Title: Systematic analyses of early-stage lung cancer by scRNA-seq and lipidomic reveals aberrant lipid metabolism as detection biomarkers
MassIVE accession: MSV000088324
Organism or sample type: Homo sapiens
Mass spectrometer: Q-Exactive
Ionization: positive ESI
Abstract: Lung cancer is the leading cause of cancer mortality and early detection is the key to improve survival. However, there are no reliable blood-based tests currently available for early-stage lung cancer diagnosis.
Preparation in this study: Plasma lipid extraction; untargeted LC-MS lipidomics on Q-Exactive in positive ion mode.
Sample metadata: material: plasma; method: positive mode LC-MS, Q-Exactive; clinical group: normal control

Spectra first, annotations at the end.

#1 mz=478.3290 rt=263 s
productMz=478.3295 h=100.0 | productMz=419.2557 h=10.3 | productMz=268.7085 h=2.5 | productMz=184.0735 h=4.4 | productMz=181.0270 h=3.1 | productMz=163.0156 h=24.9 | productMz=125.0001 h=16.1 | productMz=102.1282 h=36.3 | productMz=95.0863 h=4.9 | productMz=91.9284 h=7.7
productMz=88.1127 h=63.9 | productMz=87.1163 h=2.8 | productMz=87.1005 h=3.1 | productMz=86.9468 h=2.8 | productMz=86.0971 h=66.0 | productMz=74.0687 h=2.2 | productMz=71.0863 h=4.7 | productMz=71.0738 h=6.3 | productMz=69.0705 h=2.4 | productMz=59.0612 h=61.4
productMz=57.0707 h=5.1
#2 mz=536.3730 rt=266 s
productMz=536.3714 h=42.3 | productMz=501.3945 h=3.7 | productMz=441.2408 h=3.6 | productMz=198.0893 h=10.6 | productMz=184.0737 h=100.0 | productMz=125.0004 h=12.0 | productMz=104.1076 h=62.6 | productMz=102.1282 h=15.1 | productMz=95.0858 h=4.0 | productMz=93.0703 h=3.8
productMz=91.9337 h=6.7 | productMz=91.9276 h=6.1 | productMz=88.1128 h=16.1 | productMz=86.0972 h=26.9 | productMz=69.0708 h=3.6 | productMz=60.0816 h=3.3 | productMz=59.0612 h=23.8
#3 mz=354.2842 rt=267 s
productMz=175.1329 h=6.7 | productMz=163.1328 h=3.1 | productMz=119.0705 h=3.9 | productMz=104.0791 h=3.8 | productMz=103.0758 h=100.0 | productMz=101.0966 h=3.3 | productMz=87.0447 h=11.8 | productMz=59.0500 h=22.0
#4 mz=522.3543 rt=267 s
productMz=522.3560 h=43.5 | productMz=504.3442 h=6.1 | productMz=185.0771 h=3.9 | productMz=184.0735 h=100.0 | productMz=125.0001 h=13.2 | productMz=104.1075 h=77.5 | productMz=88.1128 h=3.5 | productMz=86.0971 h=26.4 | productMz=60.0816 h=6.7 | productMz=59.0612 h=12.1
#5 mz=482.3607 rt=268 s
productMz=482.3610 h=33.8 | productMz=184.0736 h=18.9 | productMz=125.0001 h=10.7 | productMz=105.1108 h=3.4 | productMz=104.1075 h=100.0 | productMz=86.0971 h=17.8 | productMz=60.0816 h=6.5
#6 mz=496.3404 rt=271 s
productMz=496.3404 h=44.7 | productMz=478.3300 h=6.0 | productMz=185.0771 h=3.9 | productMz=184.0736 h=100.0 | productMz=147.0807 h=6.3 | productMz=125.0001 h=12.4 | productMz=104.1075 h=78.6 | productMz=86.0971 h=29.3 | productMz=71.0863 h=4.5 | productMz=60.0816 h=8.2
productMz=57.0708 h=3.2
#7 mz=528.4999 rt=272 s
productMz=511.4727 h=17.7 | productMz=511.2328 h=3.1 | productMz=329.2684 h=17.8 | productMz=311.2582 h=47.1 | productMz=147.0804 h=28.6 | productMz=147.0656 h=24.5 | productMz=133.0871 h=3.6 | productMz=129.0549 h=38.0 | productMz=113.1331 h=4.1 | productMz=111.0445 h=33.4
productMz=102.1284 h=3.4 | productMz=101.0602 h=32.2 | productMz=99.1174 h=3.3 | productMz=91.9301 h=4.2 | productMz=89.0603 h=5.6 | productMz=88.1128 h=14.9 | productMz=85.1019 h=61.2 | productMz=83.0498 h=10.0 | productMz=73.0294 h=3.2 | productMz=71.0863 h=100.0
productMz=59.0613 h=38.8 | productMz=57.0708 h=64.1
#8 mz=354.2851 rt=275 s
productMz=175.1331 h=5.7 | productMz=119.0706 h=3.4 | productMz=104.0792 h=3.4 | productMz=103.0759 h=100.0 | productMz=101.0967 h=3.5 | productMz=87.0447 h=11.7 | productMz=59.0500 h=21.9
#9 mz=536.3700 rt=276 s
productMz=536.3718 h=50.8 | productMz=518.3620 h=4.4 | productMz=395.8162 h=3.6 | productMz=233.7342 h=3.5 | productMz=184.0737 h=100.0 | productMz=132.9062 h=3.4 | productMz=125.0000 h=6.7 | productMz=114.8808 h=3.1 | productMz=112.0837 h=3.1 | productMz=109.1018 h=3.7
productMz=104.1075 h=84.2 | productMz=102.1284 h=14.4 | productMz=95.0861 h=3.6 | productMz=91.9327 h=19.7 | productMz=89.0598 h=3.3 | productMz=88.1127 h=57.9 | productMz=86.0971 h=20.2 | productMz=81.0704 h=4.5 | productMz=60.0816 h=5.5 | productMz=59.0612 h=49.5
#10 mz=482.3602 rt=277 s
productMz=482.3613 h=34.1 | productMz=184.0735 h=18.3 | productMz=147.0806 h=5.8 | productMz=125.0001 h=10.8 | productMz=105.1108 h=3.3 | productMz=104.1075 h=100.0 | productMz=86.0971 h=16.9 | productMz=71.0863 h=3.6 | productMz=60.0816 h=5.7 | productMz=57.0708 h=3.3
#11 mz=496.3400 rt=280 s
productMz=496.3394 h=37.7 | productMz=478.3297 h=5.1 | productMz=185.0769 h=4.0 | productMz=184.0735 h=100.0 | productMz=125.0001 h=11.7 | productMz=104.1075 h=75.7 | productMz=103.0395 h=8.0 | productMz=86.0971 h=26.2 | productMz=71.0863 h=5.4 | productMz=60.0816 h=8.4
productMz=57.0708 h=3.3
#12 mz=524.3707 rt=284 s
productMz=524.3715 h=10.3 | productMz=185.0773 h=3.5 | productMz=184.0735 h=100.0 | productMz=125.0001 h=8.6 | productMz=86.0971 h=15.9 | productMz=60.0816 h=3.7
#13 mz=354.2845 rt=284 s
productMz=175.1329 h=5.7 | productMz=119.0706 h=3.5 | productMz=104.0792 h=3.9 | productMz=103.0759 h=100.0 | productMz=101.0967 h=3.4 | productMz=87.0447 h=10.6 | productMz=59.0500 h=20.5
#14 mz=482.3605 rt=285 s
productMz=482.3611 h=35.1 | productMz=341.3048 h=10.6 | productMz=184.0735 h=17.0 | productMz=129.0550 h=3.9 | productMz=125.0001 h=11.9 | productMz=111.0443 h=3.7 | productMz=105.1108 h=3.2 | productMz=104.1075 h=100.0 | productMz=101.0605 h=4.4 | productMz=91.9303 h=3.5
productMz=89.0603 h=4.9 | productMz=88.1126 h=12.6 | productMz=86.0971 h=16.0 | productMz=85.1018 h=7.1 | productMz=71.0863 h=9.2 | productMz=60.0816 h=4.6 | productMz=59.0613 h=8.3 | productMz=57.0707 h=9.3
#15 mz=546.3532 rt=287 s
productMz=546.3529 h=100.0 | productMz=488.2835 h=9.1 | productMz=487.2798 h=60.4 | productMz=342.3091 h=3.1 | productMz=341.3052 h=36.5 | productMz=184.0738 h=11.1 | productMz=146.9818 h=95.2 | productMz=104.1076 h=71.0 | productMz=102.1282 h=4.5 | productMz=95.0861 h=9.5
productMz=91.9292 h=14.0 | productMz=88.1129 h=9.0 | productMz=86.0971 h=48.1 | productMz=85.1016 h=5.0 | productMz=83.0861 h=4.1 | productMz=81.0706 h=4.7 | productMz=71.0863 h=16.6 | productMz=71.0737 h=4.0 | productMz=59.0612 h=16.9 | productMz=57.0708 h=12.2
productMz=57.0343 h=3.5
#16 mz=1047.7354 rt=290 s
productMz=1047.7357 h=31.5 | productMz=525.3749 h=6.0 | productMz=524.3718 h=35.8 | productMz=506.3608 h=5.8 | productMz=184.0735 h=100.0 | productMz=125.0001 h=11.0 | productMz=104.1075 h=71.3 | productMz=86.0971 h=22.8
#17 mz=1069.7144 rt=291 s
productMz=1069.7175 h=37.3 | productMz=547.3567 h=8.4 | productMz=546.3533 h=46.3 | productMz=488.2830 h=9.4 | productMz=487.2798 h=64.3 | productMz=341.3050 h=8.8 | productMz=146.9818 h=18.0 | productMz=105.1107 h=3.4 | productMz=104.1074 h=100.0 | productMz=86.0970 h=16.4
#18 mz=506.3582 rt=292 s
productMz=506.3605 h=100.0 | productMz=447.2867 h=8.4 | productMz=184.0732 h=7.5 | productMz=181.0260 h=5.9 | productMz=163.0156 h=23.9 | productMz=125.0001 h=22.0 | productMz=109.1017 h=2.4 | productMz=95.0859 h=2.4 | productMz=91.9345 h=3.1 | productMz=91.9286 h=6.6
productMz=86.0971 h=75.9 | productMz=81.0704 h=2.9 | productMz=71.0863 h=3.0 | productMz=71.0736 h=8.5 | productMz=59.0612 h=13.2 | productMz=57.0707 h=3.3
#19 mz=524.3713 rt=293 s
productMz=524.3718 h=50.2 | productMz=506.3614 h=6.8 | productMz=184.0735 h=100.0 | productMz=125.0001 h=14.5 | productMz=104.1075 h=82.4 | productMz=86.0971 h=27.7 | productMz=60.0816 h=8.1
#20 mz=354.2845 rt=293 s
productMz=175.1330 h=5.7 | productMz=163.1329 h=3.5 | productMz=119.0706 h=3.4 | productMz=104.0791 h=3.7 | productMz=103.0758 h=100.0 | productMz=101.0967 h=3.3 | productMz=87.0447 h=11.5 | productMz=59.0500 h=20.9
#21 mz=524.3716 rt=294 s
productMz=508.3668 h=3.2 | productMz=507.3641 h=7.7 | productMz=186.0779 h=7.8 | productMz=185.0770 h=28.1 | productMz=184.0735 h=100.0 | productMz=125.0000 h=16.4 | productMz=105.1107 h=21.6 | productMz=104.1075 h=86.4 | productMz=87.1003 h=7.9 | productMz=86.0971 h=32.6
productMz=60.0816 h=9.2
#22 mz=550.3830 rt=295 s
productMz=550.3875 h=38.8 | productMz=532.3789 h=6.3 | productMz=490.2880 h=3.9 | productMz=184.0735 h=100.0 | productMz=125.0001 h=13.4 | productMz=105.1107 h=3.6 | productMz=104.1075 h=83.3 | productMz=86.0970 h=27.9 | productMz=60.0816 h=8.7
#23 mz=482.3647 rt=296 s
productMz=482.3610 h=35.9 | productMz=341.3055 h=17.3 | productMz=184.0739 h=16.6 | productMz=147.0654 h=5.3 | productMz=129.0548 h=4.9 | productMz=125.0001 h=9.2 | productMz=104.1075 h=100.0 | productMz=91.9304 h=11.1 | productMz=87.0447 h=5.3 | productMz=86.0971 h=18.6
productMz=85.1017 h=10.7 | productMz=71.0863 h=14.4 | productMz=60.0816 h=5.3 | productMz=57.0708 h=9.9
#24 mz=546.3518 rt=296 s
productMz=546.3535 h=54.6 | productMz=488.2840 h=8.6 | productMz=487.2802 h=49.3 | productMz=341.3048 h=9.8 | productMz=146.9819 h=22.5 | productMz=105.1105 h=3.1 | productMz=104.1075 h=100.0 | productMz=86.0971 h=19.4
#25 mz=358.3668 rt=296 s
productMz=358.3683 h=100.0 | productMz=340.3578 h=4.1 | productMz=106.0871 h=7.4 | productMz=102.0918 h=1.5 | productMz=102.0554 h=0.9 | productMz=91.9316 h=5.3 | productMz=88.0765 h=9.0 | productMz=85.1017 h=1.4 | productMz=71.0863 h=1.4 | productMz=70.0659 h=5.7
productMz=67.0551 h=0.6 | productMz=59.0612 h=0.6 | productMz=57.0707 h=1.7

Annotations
1 (478.3290): Lipid LPC 16:0 (C24H50NO7P, [M+H-H2O]+); chains and positions are not fixed.
Peaks:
  m/z 478.3295 C24H49NO6P+ precursor
  m/z 419.2557 C21H40O6P+ (C3H9N lost)
  m/z 181.0270 C5H10O5P+
  m/z 163.0156 C5H8O4P+
  m/z 125.0001 C2H6O4P+
  m/z 102.1282 C6H16N+
  m/z 95.0863 C7H11+
  m/z 88.1127 C5H14N+
  m/z 87.1163 C6H15+
  m/z 86.0971 C5H12N+
  m/z 71.0863 C5H11+
  m/z 57.0707 C4H9+
2 (536.3730): Level 3: LPC 19:1 | C27H54NO7P | [M+H]+.
Peaks:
  m/z 536.3714 C27H55NO7P+ precursor
  m/z 198.0893 C6H17NO4P+
  m/z 125.0004 C2H6O4P+
  m/z 104.1076 C5H14NO+
  m/z 102.1282 C6H16N+
  m/z 95.0858 C7H11+
  m/z 88.1128 C5H14N+
  m/z 86.0972 C5H12N+
3 (354.2842): Ion C17H40NO6+, likely [M+NH4]+ of C17H36O6; structure open. Class: Organooxygen compounds.
Candidates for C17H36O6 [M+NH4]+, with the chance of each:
  CCCCOCCOCCOCOCCOCCOCCCC (0.42)
  other (0.58)
Peaks:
  m/z 175.1329 C9H19O3+
  m/z 103.0758 C5H11O2+
  m/z 87.0447 C4H7O2+
  m/z 59.0500 C3H7O+
4 (522.3543): lysophosphatidylcholine; LPC 18:1; C26H52NO7P; [M+H]+.
Peaks:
  m/z 522.3560 C26H53NO7P+ precursor
  m/z 504.3442 C26H51NO6P+ (H2O lost)
  m/z 125.0001 C2H6O4P+
  m/z 104.1075 C5H14NO+
  m/z 86.0971 C5H12N+
  m/z 60.0816 C3H10N+
5 (482.3607): LPC O-16:0, C24H52NO6P, [M+H]+ (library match). Compound class: ether lysophosphatidylcholine.
Peaks:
  m/z 482.3610 C24H53NO6P+ precursor
  m/z 125.0001 C2H6O4P+
  m/z 104.1075 C5H14NO+
  m/z 86.0971 C5H12N+
  m/z 60.0816 C3H10N+
6 (496.3404): Lipid: LPC 16:0 (C24H50NO7P, [M+H]+).
Peaks:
  m/z 496.3404 C24H51NO7P+ precursor
  m/z 478.3300 C24H49NO6P+ (H2O lost)
  m/z 147.0807 C10H11O+
  m/z 125.0001 C2H6O4P+
  m/z 104.1075 C5H14NO+
  m/z 86.0971 C5H12N+
  m/z 71.0863 C5H11+
  m/z 60.0816 C3H10N+
7 (528.4999): Ion C32H66NO4+, likely [M+NH4]+ of C32H62O4; structure open. Class: Fatty Acyls.
Candidates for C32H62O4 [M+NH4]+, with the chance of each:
  bis(11-methyldodecyl) hexanedioate, CC(C)CCCCCCCCCCOC(=O)CCCCC(=O)OCCCCCCCCCCC(C)C (0.23)
  ditridecyl hexanedioate, CCCCCCCCCCCCCOC(=O)CCCCC(=O)OCCCCCCCCCCCCC (0.06)
  bis(3-butylnonyl) hexanedioate, CCCCCCC(CCCC)CCOC(=O)CCCCC(=O)OCCC(CCCC)CCCCCC (0.05)
  other (0.66)
Peaks:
  m/z 511.4727 C32H63O4+ (NH3 lost)
  m/z 329.2684 C19H37O4+
  m/z 147.0804 C10H11O+
  m/z 147.0656 C6H11O4+
  m/z 129.0549 C6H9O3+
  m/z 113.1331 C8H17+
  m/z 111.0445 C6H7O2+
  m/z 101.0602 C5H9O2+
  m/z 85.1019 C6H13+
  m/z 83.0498 C5H7O+
  m/z 71.0863 C5H11+
  m/z 57.0708 C4H9+
8 (354.2851): Ion C17H40NO6+, likely [M+NH4]+ of C17H36O6; structure open. Class: Organooxygen compounds.
Candidates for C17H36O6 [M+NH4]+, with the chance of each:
  CCCCOCCOCCOCOCCOCCOCCCC (0.42)
  other (0.58)
Peaks:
  m/z 175.1331 C9H19O3+
  m/z 103.0759 C5H11O2+
  m/z 87.0447 C4H7O2+
  m/z 59.0500 C3H7O+
9 (536.3700): lysophosphatidylcholine; LPC 19:1; C27H54NO7P; [M+H]+.
Peaks:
  m/z 536.3718 C27H55NO7P+ precursor
  m/z 518.3620 C27H53NO6P+ (H2O lost)
  m/z 125.0000 C2H6O4P+
  m/z 104.1075 C5H14NO+
  m/z 102.1284 C6H16N+
  m/z 88.1127 C5H14N+
  m/z 86.0971 C5H12N+
  m/z 81.0704 C6H9+
  m/z 60.0816 C3H10N+
10 (482.3602): LPC O-16:0, C24H52NO6P, [M+H]+ (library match). Belongs to ether lysophosphatidylcholine.
Peaks:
  m/z 482.3613 C24H53NO6P+ precursor
  m/z 125.0001 C2H6O4P+
  m/z 104.1075 C5H14NO+
  m/z 86.0971 C5H12N+
  m/z 71.0863 C5H11+
  m/z 60.0816 C3H10N+
  m/z 57.0708 C4H9+
11 (496.3400): Level 3: LPC 16:0 | C24H50NO7P | [M+H]+.
Peaks:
  m/z 496.3394 C24H51NO7P+ precursor
  m/z 478.3297 C24H49NO6P+ (H2O lost)
  m/z 125.0001 C2H6O4P+
  m/z 104.1075 C5H14NO+
  m/z 103.0395 C4H7O3+
  m/z 86.0971 C5H12N+
  m/z 71.0863 C5H11+
  m/z 60.0816 C3H10N+
12 (524.3707): Level 3: LPC 18:0 | C26H54NO7P | [M+H]+.
Peaks:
  m/z 524.3715 C26H55NO7P+ precursor
  m/z 125.0001 C2H6O4P+
  m/z 86.0971 C5H12N+
13 (354.2845): Ion C17H40NO6+, likely [M+NH4]+ of C17H36O6; structure open. Class: Organooxygen compounds.
Candidates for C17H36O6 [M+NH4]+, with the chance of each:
  CCCCOCCOCCOCOCCOCCOCCCC (0.42)
  other (0.58)
Peaks:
  m/z 175.1329 C9H19O3+
  m/z 103.0759 C5H11O2+
  m/z 87.0447 C4H7O2+
  m/z 59.0500 C3H7O+
14 (482.3605): [M+H]+ of C24H52NO6P. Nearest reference: LPC O-16:0; the fit is partial. Compound class: ether lysophosphatidylcholine.
Peaks:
  m/z 482.3611 C24H53NO6P+ precursor
  m/z 125.0001 C2H6O4P+
  m/z 104.1075 C5H14NO+
  m/z 86.0971 C5H12N+
  m/z 85.1018 C6H13+
  m/z 71.0863 C5H11+
  m/z 60.0816 C3H10N+
  m/z 57.0707 C4H9+
15 (546.3532): Ion formula C26H54NNaO7P+; adduct and structure open. Class: Glycerophospholipids.
Peaks:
  m/z 546.3529 C26H54NNaO7P+ precursor
  m/z 487.2798 C23H45NaO7P+ (C3H9N lost)
  m/z 341.3052 C21H41O3+
  m/z 146.9818 C2H5NaO4P+
  m/z 104.1076 C5H14NO+
  m/z 102.1282 C6H16N+
  m/z 95.0861 C7H11+
  m/z 88.1129 C5H14N+
  m/z 86.0971 C5H12N+
  m/z 85.1016 C6H13+
  m/z 83.0861 C6H11+
  m/z 81.0706 C6H9+
  m/z 71.0863 C5H11+
  m/z 57.0708 C4H9+
16 (1047.7354): Ion formula C52H109N2O14P2+; adduct and structure open. Class: Glycerophospholipids.
Peaks:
  m/z 1047.7357 C52H109N2O14P2+ precursor
  m/z 104.1075 C5H14NO+
  m/z 86.0971 C5H12N+
17 (1069.7144): Ion formula C52H108N2NaO14P2+; adduct and structure open. Class: Glycerophospholipids.
Peaks:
  m/z 1069.7175 C52H108N2NaO14P2+ precursor
  m/z 104.1074 C5H14NO+
  m/z 86.0970 C5H12N+
18 (506.3582): Ion formula C26H53NO6P+; adduct and structure open. Class: Glycerophospholipids.
Peaks:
  m/z 506.3605 C26H53NO6P+ precursor
  m/z 447.2867 C23H44O6P+ (C3H9N lost)
  m/z 181.0260 C5H10O5P+
  m/z 163.0156 C5H8O4P+
  m/z 125.0001 C2H6O4P+
  m/z 86.0971 C5H12N+
  m/z 57.0707 C4H9+
19 (524.3713): [M+H]+ of LPC 18:0, C26H54NO7P (rule-based lipid annotation). Branching and the place of the chain on the backbone are not determined.
Peaks:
  m/z 524.3718 C26H55NO7P+ precursor
  m/z 506.3614 C26H53NO6P+ (H2O lost)
  m/z 125.0001 C2H6O4P+
  m/z 104.1075 C5H14NO+
  m/z 86.0971 C5H12N+
  m/z 60.0816 C3H10N+
20 (354.2845): Ion C17H40NO6+, likely [M+NH4]+ of C17H36O6; structure open. Class: Organooxygen compounds.
Candidates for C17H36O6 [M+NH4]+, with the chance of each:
  CCCCOCCOCCOCOCCOCCOCCCC (0.42)
  other (0.58)
Peaks:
  m/z 175.1330 C9H19O3+
  m/z 103.0758 C5H11O2+
  m/z 87.0447 C4H7O2+
  m/z 59.0500 C3H7O+
21 (524.3716): Fragments are those of a lysophosphatidylcholine. Mass fits LPC 18:0, C26H54NO7P, as [M+H]+.
Peaks:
  m/z 125.0000 C2H6O4P+
  m/z 104.1075 C5H14NO+
  m/z 86.0971 C5H12N+
  m/z 60.0816 C3H10N+
22 (550.3830): Ion formula C28H57NO7P+; adduct and structure open. Class: Glycerophospholipids.
Peaks:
  m/z 550.3875 C28H57NO7P+ precursor
  m/z 532.3789 C28H55NO6P+ (H2O lost)
  m/z 125.0001 C2H6O4P+
  m/z 104.1075 C5H14NO+
  m/z 86.0970 C5H12N+
  m/z 60.0816 C3H10N+
23 (482.3647): C24H52NO6P, [M+H]+: LPC O-16:0 or an isomer (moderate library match). Belongs to ether lysophosphatidylcholine.
Peaks:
  m/z 482.3610 C24H53NO6P+ precursor
  m/z 125.0001 C2H6O4P+
  m/z 104.1075 C5H14NO+
  m/z 86.0971 C5H12N+
  m/z 85.1017 C6H13+
  m/z 71.0863 C5H11+
  m/z 60.0816 C3H10N+
  m/z 57.0708 C4H9+
24 (546.3518): Ion formula C26H54NNaO7P+; adduct and structure open. Class: Glycerophospholipids.
Peaks:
  m/z 546.3535 C26H54NNaO7P+ precursor
  m/z 487.2802 C23H45NaO7P+ (C3H9N lost)
  m/z 341.3048 C21H41O3+
  m/z 146.9819 C2H5NaO4P+
  m/z 104.1075 C5H14NO+
  m/z 86.0971 C5H12N+
25 (358.3668): Ion formula C22H48NO2+; adduct and structure open.
Peaks:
  m/z 358.3683 C22H48NO2+ precursor
  m/z 340.3578 C22H46NO+ (H2O lost)
  m/z 85.1017 C6H13+
  m/z 71.0863 C5H11+
  m/z 67.0551 C5H7+
  m/z 57.0707 C4H9+
